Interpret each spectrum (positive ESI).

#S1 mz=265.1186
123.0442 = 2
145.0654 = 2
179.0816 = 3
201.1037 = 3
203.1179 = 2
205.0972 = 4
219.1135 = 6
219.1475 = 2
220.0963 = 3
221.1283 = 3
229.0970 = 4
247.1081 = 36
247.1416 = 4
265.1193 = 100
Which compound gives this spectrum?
Composition C13H17N2O4+; not identified further. Observed at 1.1 min.

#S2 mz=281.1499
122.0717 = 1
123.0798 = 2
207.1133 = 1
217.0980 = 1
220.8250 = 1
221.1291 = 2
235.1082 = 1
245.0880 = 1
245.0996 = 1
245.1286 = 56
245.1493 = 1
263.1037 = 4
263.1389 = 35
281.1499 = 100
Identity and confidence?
Composition C14H21N2O4+; not identified further. Observed at 1.1 min.
Chance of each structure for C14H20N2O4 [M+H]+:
0.16 NCCCC(NC(Cc1ccccc1)C(=O)O)C(=O)O
0.09 2,5-bis(propylamino)terephthalic acid, CCCNc1cc(C(=O)O)c(NCCC)cc1C(=O)O
0.75 not listed

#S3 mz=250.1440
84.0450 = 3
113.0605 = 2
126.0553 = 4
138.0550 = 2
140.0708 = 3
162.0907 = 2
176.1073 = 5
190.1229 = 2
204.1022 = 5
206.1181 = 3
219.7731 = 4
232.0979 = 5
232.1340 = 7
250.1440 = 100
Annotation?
Composition C14H20NO3+; not identified further. Observed at 1.1 min.

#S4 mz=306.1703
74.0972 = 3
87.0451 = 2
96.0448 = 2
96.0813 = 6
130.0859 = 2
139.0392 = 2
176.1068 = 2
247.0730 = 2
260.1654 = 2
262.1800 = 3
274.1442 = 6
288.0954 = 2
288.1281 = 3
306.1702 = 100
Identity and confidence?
Composition C17H24NO4+; not identified further. Observed at 1.2 min.
Chance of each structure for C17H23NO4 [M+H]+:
0.30 1-O-tert-butyl 3-O-phenyl piperidine-1,3-dicarboxylate, CC(C)(C)OC(=O)N1CCCC(C(=O)Oc2ccccc2)C1
0.03 CC(C)(C)OC(=O)N1CCC(C(=O)O)(c2ccccc2)CC1
0.67 not listed

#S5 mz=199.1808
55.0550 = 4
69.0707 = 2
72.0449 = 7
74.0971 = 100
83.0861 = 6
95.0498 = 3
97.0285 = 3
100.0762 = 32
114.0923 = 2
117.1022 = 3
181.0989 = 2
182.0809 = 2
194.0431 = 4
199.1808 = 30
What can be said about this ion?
Ion C11H23N2O+, likely [M+H]+ of C11H22N2O; structure open. Likely class: Organic carbonic acids and derivatives. Observed at 1.2 min.
Chance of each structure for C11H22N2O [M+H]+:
0.20 3-cyclohexyl-1,1-diethylurea, CCN(CC)C(=O)NC1CCCCC1
0.80 not listed

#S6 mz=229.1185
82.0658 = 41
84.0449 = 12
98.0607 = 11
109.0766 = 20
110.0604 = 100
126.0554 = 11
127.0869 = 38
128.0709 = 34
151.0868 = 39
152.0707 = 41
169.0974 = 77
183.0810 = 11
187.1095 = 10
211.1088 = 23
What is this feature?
Composition C10H17N2O4+; not identified further. Observed at 1.2 min.
Chance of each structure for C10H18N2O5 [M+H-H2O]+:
0.05 CC(=O)NC1C(O)OC(C)C(O)C1NC(C)=O
0.05 2,4-diacetamido-2,4,6-trideoxy-altrose, CC(=O)NC1C(C)OC(O)C(NC(C)=O)C1O
0.90 not listed

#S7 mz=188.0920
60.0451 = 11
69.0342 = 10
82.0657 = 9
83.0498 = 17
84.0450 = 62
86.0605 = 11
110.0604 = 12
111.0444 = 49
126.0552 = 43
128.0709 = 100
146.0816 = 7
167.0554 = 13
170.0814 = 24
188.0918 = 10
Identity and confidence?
Composition C8H14NO4+; not identified further. Likely class: Organooxygen compounds. Possibly formed in the source. Observed at 1.2 min.

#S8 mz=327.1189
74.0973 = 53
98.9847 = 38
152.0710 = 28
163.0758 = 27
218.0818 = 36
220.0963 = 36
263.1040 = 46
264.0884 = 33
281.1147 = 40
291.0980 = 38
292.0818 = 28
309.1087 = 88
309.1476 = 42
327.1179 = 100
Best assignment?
Composition C14H19N2O7+; not identified further. Likely class: Carboxylic acids and derivatives. Observed at 1.2 min.

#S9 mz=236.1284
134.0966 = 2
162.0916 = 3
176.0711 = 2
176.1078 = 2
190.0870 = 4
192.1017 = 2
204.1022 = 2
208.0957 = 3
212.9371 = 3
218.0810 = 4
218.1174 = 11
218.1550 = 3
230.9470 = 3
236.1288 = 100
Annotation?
Composition C13H18NO3+; not identified further. Observed at 1.2 min.

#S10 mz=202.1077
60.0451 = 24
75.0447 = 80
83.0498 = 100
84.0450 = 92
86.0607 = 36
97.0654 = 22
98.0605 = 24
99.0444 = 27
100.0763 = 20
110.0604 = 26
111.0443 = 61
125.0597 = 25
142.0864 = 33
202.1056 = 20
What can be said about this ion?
Composition C9H16NO4+; not identified further. Observed at 1.2 min.

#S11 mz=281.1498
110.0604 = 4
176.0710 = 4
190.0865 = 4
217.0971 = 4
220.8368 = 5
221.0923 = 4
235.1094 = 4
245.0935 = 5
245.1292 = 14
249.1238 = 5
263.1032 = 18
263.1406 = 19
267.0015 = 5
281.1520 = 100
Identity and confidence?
Composition C14H21N2O4+; not identified further. Observed at 1.2 min.

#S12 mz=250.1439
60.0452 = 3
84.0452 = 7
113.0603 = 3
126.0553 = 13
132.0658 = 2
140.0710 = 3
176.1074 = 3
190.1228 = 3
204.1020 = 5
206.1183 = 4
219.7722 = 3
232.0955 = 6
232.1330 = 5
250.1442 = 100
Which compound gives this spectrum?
Composition C14H20NO3+; not identified further. Observed at 1.2 min.

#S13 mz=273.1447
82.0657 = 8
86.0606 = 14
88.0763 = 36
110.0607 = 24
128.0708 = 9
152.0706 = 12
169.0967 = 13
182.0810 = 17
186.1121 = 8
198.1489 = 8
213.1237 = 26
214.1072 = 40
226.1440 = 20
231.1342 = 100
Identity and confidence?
Composition C12H21N2O5+; not identified further. Observed at 1.3 min.

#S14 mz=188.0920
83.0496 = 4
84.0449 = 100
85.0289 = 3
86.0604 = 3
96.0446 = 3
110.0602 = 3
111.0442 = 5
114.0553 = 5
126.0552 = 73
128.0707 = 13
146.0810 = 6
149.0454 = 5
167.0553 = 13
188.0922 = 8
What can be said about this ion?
Composition C8H14NO4+; not identified further. Observed at 1.3 min.
Chance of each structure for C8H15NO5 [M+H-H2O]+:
0.34 2-(Acetylamino)-2,6-Dideoxy-Alpha-Galactopyranose, CC(=O)NC1C(O)OC(C)C(O)C1O
0.04 3-acetamido-3,6-dideoxy-glucose, CC(=O)NC1C(O)C(C)OC(O)C1O
0.62 not listed

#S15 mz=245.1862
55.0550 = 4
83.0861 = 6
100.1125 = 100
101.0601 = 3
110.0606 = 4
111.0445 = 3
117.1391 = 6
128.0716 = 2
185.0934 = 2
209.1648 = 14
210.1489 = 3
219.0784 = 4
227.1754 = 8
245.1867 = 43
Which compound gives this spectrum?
Ion C12H25N2O3+, likely [M+H]+ of C12H24N2O3; structure open. Observed at 1.3 min.
Chance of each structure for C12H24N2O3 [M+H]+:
0.22 6-(6-aminohexylamino)-6-oxohexanoic acid, NCCCCCCNC(=O)CCCCC(=O)O (in silico)
0.78 not listed

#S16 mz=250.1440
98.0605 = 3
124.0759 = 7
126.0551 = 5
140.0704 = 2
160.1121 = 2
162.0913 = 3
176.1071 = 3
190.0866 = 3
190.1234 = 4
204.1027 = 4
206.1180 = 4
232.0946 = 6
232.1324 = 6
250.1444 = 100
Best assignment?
Composition C14H20NO3+; not identified further. Observed at 1.3 min.

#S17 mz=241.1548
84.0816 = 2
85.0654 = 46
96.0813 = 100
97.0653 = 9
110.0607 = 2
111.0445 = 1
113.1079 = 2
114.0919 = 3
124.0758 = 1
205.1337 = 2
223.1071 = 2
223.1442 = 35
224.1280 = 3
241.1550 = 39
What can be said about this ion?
Composition C12H21N2O3+; not identified further. Observed at 1.4 min.

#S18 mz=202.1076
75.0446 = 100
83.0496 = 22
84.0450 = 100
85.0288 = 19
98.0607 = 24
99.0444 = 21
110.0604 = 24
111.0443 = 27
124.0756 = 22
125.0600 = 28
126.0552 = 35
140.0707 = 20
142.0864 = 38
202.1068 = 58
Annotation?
Composition C9H16NO4+; not identified further. Observed at 1.4 min.

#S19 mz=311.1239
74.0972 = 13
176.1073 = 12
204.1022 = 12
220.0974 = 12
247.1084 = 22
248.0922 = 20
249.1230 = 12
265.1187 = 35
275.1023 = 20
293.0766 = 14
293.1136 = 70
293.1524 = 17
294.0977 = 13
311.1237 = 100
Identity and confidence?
Ion C14H19N2O6+, likely [M+H]+ of C14H18N2O6; structure open. Observed at 1.4 min.

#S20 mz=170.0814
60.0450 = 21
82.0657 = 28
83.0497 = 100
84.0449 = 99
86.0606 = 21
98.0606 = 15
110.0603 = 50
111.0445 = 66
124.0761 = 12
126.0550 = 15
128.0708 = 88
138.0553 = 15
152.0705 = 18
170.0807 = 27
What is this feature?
Composition C8H12NO3+; not identified further. Observed at 1.4 min.

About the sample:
Source given for the study: environmental samples
Mass spectrometer: Q Exactive HF
Study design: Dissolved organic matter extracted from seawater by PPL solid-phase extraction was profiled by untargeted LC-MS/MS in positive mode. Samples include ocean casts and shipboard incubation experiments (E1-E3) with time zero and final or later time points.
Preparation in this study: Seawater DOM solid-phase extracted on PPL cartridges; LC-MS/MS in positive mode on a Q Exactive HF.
This injection: material: seawater dissolved organic matter; extract: PPL solid-phase extraction; method: LC-MS/MS positive mode, Q Exactive HF; setting: incubation experiment E3
Study: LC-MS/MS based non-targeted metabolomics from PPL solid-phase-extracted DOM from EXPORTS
